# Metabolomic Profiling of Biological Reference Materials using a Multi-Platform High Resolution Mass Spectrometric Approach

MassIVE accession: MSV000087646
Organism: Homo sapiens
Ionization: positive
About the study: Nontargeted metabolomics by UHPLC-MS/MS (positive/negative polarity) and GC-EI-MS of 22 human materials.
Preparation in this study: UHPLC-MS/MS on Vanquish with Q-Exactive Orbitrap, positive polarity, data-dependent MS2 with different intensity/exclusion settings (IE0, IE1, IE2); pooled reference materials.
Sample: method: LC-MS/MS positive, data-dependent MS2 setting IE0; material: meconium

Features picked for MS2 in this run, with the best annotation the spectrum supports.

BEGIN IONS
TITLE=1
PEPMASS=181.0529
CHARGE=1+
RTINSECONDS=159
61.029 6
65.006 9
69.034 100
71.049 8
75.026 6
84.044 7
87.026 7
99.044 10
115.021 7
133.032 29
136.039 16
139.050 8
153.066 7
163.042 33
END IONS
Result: Composition C6H13O4S+; not identified further. Confidence 0.99.

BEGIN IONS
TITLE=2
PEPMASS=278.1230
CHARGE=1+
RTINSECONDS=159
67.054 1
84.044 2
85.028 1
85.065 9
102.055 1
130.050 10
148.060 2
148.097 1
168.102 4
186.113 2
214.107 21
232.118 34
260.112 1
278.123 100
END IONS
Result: Likely formula C11H19NO7 ([M+H]+, ion C11H20NO7+). Likely class: Carboxylic acids and derivatives. Confidence 1.00.

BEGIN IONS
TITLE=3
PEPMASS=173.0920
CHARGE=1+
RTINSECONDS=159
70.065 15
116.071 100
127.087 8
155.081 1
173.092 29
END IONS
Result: [M+H]+ of C7H12N2O3: Glycyl-L-proline, NCC(=O)N1CCCC1C(=O)O, or an isomer much like it. Likely class: Carboxylic acids and derivatives. Confidence 0.90.
Structure candidates for C7H12N2O3 [M+H]+, most likely first: Glycyl-L-proline, NCC(=O)N1CCCC1C(=O)O: 0.90 | none of these: 0.10

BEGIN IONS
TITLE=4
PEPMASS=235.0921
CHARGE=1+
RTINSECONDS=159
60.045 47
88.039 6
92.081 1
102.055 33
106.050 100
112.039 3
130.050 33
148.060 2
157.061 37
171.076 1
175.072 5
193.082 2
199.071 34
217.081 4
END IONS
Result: Likely formula C8H14N2O6 ([M+H]+, ion C8H15N2O6+). Confidence 1.00.
Structure candidates for C8H14N2O6 [M+H]+, most likely first: CC(=O)NC(CO)C(=O)NC(CO)C(=O)O (in silico): 0.13 | none of these: 0.87

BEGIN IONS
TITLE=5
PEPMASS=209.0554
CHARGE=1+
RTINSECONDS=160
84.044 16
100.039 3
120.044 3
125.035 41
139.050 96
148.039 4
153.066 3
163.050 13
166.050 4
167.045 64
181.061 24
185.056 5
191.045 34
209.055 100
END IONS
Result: Composition C9H9N2O4+; not identified further. Confidence 0.97.

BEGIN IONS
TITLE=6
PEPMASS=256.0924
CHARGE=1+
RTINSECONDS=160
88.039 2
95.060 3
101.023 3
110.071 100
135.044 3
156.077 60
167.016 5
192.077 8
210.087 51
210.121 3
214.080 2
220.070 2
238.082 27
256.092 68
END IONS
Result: Composition C10H14N3O5+; not identified further. Likely class: Carboxylic acids and derivatives. Confidence 1.00.

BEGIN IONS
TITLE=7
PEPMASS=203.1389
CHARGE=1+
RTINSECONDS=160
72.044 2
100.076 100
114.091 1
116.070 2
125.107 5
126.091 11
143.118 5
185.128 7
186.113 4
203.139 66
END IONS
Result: Composition C9H19N2O3+; not identified further. Likely class: Carboxylic acids and derivatives. Confidence 1.00.

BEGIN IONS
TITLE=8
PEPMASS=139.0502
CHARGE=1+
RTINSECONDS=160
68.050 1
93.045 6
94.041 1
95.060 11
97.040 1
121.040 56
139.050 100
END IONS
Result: Putatively Urocanic acid (C6H6N2O2, [M+H]+): O=C(O)C=Cc1c[nH]cn1 Regioisomers cannot be ruled out by MS2. Co-elutes with 5, which gives this ion as a fragment: possibly formed in the source.

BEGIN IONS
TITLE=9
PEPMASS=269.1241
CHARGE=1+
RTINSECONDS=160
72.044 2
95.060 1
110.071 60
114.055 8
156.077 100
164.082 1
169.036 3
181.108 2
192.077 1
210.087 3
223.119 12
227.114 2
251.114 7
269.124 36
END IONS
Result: Neutral formula C11H16N4O4 ([M+H]+); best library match N-Acetyl-L-carnosine, SMILES CC(=O)NCCC(=O)NC(Cc1cnc[nH]1)C(=O)O.

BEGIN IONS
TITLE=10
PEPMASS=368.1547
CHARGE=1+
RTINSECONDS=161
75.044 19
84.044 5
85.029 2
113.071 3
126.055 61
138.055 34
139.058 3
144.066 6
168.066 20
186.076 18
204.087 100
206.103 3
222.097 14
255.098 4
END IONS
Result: Likely formula C14H25NO10 ([M+H]+, ion C14H26NO10+). Likely class: Organooxygen compounds. Confidence 0.99.
Structure candidates for C14H25NO10 [M+H]+, most likely first: CC(=O)NC1C(O)OC(CO)C(O)C1OC1OC(C)C(O)C(O)C1O: 0.19 | alpha-Fucp-(1->4)-GlcpNAc, CC(=O)NC1C(O)OC(CO)C(OC2OC(C)C(O)C(O)C2O)C1O: 0.07 | none of these: 0.74

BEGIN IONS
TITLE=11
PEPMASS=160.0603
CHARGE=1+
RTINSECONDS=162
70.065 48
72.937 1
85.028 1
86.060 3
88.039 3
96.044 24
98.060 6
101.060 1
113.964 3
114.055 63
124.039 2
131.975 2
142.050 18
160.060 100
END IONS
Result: Composition C6H10NO4+; not identified further. Confidence 1.00.

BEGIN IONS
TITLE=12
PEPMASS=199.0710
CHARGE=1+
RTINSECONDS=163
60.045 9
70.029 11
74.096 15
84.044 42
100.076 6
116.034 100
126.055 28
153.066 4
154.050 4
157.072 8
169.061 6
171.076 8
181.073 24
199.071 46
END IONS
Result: Composition C8H11N2O4+; not identified further. Possibly formed in the source. Confidence 0.99.

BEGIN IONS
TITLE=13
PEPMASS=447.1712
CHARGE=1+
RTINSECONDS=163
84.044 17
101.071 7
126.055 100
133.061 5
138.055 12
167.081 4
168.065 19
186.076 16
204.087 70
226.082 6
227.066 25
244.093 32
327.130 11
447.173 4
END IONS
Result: Composition C17H27N4O10+; not identified further. Confidence 0.92.

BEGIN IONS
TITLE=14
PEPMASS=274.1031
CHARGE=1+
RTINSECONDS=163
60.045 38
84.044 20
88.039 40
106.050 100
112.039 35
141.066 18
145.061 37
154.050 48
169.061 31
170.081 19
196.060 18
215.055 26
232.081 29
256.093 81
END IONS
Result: Likely formula C10H15N3O6 ([M+H]+, ion C10H16N3O6+). Confidence 0.95.
Structure candidates for C10H15N3O6 [M+H]+, most likely first: O=C(CNC(=O)C1CCC(=O)N1)NC(CO)C(=O)O (in silico): 0.05 | C=CC(=O)NCC(=O)NCC(=O)NC(CO)C(=O)O: 0.05 | none of these: 0.90

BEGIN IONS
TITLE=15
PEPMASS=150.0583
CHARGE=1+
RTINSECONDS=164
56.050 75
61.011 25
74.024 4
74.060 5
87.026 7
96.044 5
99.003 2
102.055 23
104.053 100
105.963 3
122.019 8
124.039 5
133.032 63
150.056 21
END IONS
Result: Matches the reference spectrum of Methionine. Formula C5H11NO2S, ion [M+H]+, structure CSCCC(N)C(=O)O.

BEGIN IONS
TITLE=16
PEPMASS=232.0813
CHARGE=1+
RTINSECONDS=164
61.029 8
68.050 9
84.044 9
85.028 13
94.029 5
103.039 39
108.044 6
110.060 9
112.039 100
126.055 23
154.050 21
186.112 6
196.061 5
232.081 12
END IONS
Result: Composition C9H14NO6+; not identified further. Confidence 1.00. Possibly an in-source product of 14.

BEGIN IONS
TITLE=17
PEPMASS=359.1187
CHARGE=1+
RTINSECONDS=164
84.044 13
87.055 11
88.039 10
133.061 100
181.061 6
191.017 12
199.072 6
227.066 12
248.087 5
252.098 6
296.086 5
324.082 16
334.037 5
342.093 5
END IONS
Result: Likely formula C13H18N4O8 ([M+H]+, ion C13H19N4O8+). Confidence 0.94.
Structure candidates for C13H18N4O8 [M+H]+, most likely first: NC(=O)CC(NC(=O)C(CC(=O)O)NC(=O)C1CCC(=O)N1)C(=O)O (in silico): 0.19 | none of these: 0.81

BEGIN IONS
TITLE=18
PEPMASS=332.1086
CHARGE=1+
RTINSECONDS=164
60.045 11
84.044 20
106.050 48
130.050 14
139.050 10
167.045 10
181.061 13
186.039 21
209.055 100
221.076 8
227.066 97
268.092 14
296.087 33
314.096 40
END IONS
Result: Likely formula C12H17N3O8 ([M+H]+, ion C12H18N3O8+). Confidence 0.83.
Structure candidates, most likely first: Glu-Asp-Ser, NC(CCC(=O)O)C(=O)NC(CC(=O)O)C(=O)NC(CO)C(=O)O as [M+H-H2O]+: 0.08 | O=C(O)CC(NC(=O)C1CCC(=O)N1)C(=O)NC(CO)C(=O)O as [M+H]+ (in silico): 0.05 | none of these: 0.87

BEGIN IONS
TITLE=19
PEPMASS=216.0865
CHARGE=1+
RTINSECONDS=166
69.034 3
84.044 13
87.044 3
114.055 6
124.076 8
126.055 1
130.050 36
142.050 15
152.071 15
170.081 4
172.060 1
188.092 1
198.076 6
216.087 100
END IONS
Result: Likely formula C9H13NO5 ([M+H]+, ion C9H14NO5+). Likely class: Carboxylic acids and derivatives. Confidence 0.73.

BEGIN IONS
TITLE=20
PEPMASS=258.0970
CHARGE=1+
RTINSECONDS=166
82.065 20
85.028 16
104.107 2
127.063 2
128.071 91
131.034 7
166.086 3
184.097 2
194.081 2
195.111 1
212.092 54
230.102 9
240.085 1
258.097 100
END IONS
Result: Likely formula C11H15NO6 ([M+H]+, ion C11H16NO6+). Likely class: Carboxylic acids and derivatives. Confidence 0.76.
Structure candidates for C11H15NO6 [M+H]+, most likely first: 2-(2,7-dioxoazepan-1-yl)pentanedioic acid, O=C(O)CCC(C(=O)O)N1C(=O)CCCCC1=O: 0.44 | 2-(4-methyl-2,6-dioxopiperidin-1-yl)pentanedioic acid, CC1CC(=O)N(C(CCC(=O)O)C(=O)O)C(=O)C1: 0.08 | none of these: 0.48
